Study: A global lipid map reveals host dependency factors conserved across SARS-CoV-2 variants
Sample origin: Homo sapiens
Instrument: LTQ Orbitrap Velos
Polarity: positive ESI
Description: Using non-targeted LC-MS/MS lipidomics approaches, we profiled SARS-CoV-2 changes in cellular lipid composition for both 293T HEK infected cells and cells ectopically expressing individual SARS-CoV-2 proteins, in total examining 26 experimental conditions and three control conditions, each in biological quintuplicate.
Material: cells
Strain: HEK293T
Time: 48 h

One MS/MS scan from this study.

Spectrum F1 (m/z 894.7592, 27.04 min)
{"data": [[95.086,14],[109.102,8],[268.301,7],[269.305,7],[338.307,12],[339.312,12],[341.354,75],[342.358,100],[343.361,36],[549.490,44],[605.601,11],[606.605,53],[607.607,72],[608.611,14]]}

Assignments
F1 (894.7592): Lipid: TG 54:7 (C57H96O6, [M+NH4]+).
